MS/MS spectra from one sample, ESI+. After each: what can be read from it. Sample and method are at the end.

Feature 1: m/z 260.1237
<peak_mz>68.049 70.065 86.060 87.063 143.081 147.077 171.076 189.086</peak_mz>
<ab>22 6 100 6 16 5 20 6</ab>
<ion>"C4H6N+" "C4H8N+" "C4H8NO+" "" "C6H11N2O2+" "C5H11N2O3+" "C7H11N2O3+" ""</ion>
-> Ion C10H18N3O5+, likely [M+H]+ of C10H17N3O5; structure open. Class: Carboxylic acids and derivatives. Eluted at 1.3 min.
Structure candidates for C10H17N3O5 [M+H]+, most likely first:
0.22 CC(NC(=O)CNC(=O)C1CC(O)CN1)C(=O)O (in silico)
0.78 not listed

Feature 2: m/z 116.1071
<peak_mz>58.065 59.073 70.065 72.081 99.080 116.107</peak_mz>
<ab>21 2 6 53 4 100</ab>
<ion>"C3H8N+" "" "C4H8N+" "C4H10N+" "C6H11O+" "C6H14NO+ precursor"</ion>
-> Composition C6H14NO+; not identified further. Eluted at 1.4 min.

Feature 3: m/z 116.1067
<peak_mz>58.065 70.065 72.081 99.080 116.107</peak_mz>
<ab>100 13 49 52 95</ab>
<ion>"C3H8N+" "C4H8N+" "C4H10N+" "C6H11O+" "C6H14NO+ precursor"</ion>
-> Composition C6H14NO+; not identified further. Eluted at 1.4 min.

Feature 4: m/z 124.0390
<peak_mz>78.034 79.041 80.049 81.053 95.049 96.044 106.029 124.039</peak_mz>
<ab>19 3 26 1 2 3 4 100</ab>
<ion>"C5H4N+" "C5H5N+•" "C5H6N+" "" "" "" "C6H4NO+" "C6H6NO2+ precursor"</ion>
-> nicotinic acid, C6H5NO2, [M+H]+, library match (level 2). SMILES O=C(O)c1cccnc1 Could also be Isonicotinic acid (O=C(O)c1ccncc1). Belongs to Organoheterocyclic compounds > Pyridines and derivatives. Eluted at 1.4 min.

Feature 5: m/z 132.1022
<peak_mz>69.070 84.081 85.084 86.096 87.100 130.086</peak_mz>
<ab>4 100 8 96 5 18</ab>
<ion>"C5H9+" "C5H10N+" "" "C5H12N+" "" ""</ion>
-> Ion C6H14NO2+, likely [M+H]+ of C6H13NO2; structure open. Class: Carboxylic acids and derivatives. Eluted at 1.5 min.
Structure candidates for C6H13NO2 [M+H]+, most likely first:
0.12 Leucine, CC(C)CC(N)C(=O)O
0.04 Norleucine, CCCCC(N)C(=O)O
0.04 Isoleucine, CCC(C)C(N)C(=O)O
0.80 not listed

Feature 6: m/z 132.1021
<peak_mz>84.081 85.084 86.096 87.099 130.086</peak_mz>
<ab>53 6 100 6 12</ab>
<ion>"C5H10N+" "" "C5H12N+" "" ""</ion>
-> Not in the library, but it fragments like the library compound (CC(O)CNC(C)C(=O)O) offset by -15.9949 = -O. Formula C6H13NO2, [M+H]+. The scaffold is a hypothesis. Eluted at 1.5 min.

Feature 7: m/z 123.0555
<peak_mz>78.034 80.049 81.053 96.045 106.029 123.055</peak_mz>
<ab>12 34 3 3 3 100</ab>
<ion>"C5H4N+" "C5H6N+" "" "C5H6NO+" "C6H4NO+" "C6H7N2O+ precursor"</ion>
-> Nicotinamide, NC(=O)c1cccnc1; C6H6N2O, [M+H]+. No standard was run. Class: Pyridines and derivatives. Eluted at 1.7 min.
Structure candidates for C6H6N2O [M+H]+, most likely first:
0.90 Nicotinamide, NC(=O)c1cccnc1
0.10 not listed

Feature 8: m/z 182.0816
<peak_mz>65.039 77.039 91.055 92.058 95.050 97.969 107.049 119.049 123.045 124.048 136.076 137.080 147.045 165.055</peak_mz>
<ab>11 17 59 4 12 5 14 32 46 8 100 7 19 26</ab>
<ion>"C5H5+" "C6H5+" "C7H7+" "" "C6H7O+" "" "C7H7O+" "C8H7O+" "C7H7O2+" "" "C8H10NO+" "" "C9H7O2+" "C9H9O3+"</ion>
-> C9H11NO3, seen as [M+H]+. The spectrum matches Tyrosine, NC(Cc1ccc(O)cc1)C(=O)O (MSI level 2). Compound class: Organic acids and derivatives / Carboxylic acids and derivatives. Eluted at 1.9 min.

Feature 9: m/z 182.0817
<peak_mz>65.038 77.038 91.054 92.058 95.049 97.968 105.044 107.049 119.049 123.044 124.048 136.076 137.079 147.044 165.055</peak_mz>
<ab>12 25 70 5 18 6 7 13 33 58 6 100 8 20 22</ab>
<ion>"C5H5+" "C6H5+ phenyl" "C7H7+ benzyl/tropylium" "" "C6H7O+ from *c1ccc(O)cc1" "" "" "C7H7O+ hydroxybenzyl" "C8H7O+" "C7H7O2+" "" "C8H10NO+ tyrosine immonium" "" "C9H7O2+" "C9H9O3+"</ion>
-> Tyrosine, C9H11NO3, [M+H]+, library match (level 2). SMILES NC(Cc1ccc(O)cc1)C(=O)O. Compound class: Organic acids and derivatives / Carboxylic acids and derivatives. Eluted at 2.0 min.

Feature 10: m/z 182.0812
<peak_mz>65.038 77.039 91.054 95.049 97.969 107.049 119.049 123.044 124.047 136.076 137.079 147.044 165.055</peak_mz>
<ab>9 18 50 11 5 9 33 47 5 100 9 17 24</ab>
<ion>"C5H5+" "C6H5+" "C7H7+" "C6H7O+" "" "C7H7O+" "C8H7O+" "C7H7O2+" "" "C8H10NO+" "" "C9H7O2+" "C9H9O3+"</ion>
-> Level 2: Tyrosine | C9H11NO3 | [M+H]+ | NC(Cc1ccc(O)cc1)C(=O)O. Belongs to Organic acids and derivatives > Carboxylic acids and derivatives. Eluted at 2.0 min.

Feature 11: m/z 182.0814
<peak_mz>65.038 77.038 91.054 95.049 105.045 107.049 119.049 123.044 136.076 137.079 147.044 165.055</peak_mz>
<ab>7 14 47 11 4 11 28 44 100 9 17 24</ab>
<ion>"C5H5+" "C6H5+" "C7H7+" "C6H7O+" "" "C7H7O+" "C8H7O+" "C7H7O2+" "C8H10NO+" "" "C9H7O2+" "C9H9O3+"</ion>
-> Level 2: Tyrosine | C9H11NO3 | [M+H]+ | NC(Cc1ccc(O)cc1)C(=O)O. Compound class: Organic acids and derivatives > Carboxylic acids and derivatives. Eluted at 2.0 min.

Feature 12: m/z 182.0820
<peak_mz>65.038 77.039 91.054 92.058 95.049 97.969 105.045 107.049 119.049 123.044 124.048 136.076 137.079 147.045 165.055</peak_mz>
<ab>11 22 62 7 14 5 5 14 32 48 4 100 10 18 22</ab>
<ion>"C5H5+" "C6H5+ phenyl" "C7H7+ benzyl/tropylium" "" "C6H7O+ from *c1ccc(O)cc1" "" "" "C7H7O+ hydroxybenzyl" "C8H7O+" "C7H7O2+" "" "C8H10NO+ tyrosine immonium" "" "C9H7O2+" "C9H9O3+"</ion>
-> [M+H]+, C9H11NO3, NC(Cc1ccc(O)cc1)C(=O)O, Tyrosine [level 2]. Class: Organic acids and derivatives > Carboxylic acids and derivatives. Eluted at 2.1 min.

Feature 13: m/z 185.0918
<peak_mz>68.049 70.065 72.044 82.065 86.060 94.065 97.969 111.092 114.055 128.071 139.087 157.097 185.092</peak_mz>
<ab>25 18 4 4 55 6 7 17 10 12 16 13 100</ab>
<ion>"C4H6N+" "C4H8N+" "C3H6NO+" "C5H8N+" "C4H8NO+" "C6H8N+" "" "C6H11N2+" "C5H8NO2+" "C6H10NO2+" "C7H11N2O+" "C7H13N2O2+" "C8H13N2O3+ precursor"</ion>
-> Ion C8H13N2O3+, likely [M+H]+ of C8H12N2O3; structure open. Class: Carboxylic acids and derivatives. Eluted at 2.1 min.
Structure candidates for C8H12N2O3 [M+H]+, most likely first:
0.47 S,R,R-cyclo(Ala, OHPro), CC1N=C(O)C2CC(O)CN2C1=O
0.08 CN1CC(=O)N2CC(O)CC2C1=O
0.03 CC1NC(=O)C2C(O)CCN2C1=O (in silico)
0.42 not listed

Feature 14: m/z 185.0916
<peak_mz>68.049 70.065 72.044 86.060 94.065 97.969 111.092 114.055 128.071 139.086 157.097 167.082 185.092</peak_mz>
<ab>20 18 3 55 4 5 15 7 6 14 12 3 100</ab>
<ion>"C4H6N+" "C4H8N+" "C3H6NO+" "C4H8NO+" "C6H8N+" "" "C6H11N2+" "C5H8NO2+" "C6H10NO2+" "C7H11N2O+" "C7H13N2O2+" "C8H11N2O2+" "C8H13N2O3+ precursor"</ion>
-> Ion C8H13N2O3+, likely [M+H]+ of C8H12N2O3; structure open. Class: Carboxylic acids and derivatives. Eluted at 2.2 min.
Structure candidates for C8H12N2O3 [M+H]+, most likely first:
0.47 S,R,R-cyclo(Ala, OHPro), CC1N=C(O)C2CC(O)CN2C1=O
0.08 CN1CC(=O)N2CC(O)CC2C1=O
0.03 CC1NC(=O)C2C(O)CCN2C1=O (in silico)
0.42 not listed

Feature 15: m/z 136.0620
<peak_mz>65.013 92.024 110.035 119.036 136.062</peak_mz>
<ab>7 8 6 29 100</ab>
<ion>"C3HN2+" "C4H2N3+" "" "C5H3N4+" "C5H6N5+ precursor"</ion>
-> Composition C5H6N5+; not identified further. Class: Imidazopyrimidines. Eluted at 2.3 min.

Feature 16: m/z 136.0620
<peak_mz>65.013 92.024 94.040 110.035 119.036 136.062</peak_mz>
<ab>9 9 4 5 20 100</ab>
<ion>"C3HN2+" "C4H2N3+" "C4H4N3+" "" "C5H3N4+" "C5H6N5+ precursor"</ion>
-> Composition C5H6N5+; not identified further. Class: Imidazopyrimidines. Eluted at 2.3 min.

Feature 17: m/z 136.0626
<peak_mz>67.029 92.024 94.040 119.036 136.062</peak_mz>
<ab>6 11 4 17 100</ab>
<ion>"C3H3N2+" "C4H2N3+" "C4H4N3+" "C5H3N4+" "C5H6N5+ precursor"</ion>
-> Composition C5H6N5+; not identified further. Class: Imidazopyrimidines. Eluted at 2.4 min.

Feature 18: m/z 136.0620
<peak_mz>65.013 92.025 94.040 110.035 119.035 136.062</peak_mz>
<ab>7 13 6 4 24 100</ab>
<ion>"C3HN2+" "C4H2N3+" "C4H4N3+" "" "C5H3N4+" "C5H6N5+ precursor"</ion>
-> Composition C5H6N5+; not identified further. Class: Imidazopyrimidines. Eluted at 2.4 min.

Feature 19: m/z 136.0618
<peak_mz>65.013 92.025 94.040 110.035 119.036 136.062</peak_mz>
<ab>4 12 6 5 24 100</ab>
<ion>"C3HN2+" "C4H2N3+" "C4H4N3+" "" "C5H3N4+" "C5H6N5+ precursor"</ion>
-> Composition C5H6N5+; not identified further. Class: Imidazopyrimidines. Eluted at 2.4 min.

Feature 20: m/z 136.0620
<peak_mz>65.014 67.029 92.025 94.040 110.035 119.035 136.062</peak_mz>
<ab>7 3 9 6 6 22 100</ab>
<ion>"C3HN2+" "C3H3N2+" "C4H2N3+" "C4H4N3+" "" "C5H3N4+" "C5H6N5+ precursor"</ion>
-> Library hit: Adenine; C5H5N5; [M+H]+; Nc1nc[nH]c2ncnc1-2. Class: Organoheterocyclic compounds / Imidazopyrimidines. Eluted at 2.4 min.

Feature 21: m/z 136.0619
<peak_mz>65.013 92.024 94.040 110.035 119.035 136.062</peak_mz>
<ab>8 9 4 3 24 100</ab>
<ion>"C3HN2+" "C4H2N3+" "C4H4N3+" "" "C5H3N4+" "C5H6N5+ precursor"</ion>
-> Composition C5H6N5+; not identified further. Class: Imidazopyrimidines. Eluted at 2.5 min.

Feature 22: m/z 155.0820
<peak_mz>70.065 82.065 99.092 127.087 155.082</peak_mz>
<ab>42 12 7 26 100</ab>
<ion>"C4H8N+" "C5H8N+" "C5H11N2+" "C6H11N2O+" "C7H11N2O2+ precursor"</ion>
-> Cyclo-prolylglycine, O=C1NCC(=O)N2CCCC12 or a close isomer (C7H10N2O2, [M+H]+). Class: Carboxylic acids and derivatives. Eluted at 2.5 min.
Structure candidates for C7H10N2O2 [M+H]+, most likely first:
0.92 Cyclo-prolylglycine, O=C1NCC(=O)N2CCCC12
0.08 not listed

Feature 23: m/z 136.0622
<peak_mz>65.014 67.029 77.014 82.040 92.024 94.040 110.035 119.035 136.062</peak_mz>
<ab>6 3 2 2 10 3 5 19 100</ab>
<ion>"C3HN2+" "C3H3N2+" "C4HN2+" "C3H4N3+" "C4H2N3+" "C4H4N3+" "" "C5H3N4+" "C5H6N5+ precursor"</ion>
-> Composition C5H6N5+; not identified further. Class: Imidazopyrimidines. Eluted at 2.5 min.

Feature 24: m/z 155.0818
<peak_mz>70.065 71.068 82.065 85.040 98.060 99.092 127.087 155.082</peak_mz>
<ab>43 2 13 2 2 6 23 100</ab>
<ion>"C4H8N+" "" "C5H8N+" "C3H5N2O+" "C5H8NO+" "C5H11N2+" "C6H11N2O+" "C7H11N2O2+ precursor"</ion>
-> Cyclo-prolylglycine, O=C1NCC(=O)N2CCCC12 or a close isomer (C7H10N2O2, [M+H]+). Class: Carboxylic acids and derivatives. Eluted at 2.5 min.
Structure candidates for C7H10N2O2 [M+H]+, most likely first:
0.92 Cyclo-prolylglycine, O=C1NCC(=O)N2CCCC12
0.08 not listed

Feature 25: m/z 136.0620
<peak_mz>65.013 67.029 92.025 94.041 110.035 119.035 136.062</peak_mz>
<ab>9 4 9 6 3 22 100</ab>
<ion>"C3HN2+" "C3H3N2+" "C4H2N3+" "C4H4N3+" "" "C5H3N4+" "C5H6N5+ precursor"</ion>
-> [M+H]+, C5H5N5, Nc1nc[nH]c2ncnc1-2, Adenine [level 2]. (Imidazopyrimidines). Eluted at 2.5 min.

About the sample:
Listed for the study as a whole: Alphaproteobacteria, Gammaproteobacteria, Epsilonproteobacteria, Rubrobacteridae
Acquired on: maXis
Method: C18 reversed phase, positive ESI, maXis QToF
Extract: acetone extract of biomass
Material: bacterial cells
Project: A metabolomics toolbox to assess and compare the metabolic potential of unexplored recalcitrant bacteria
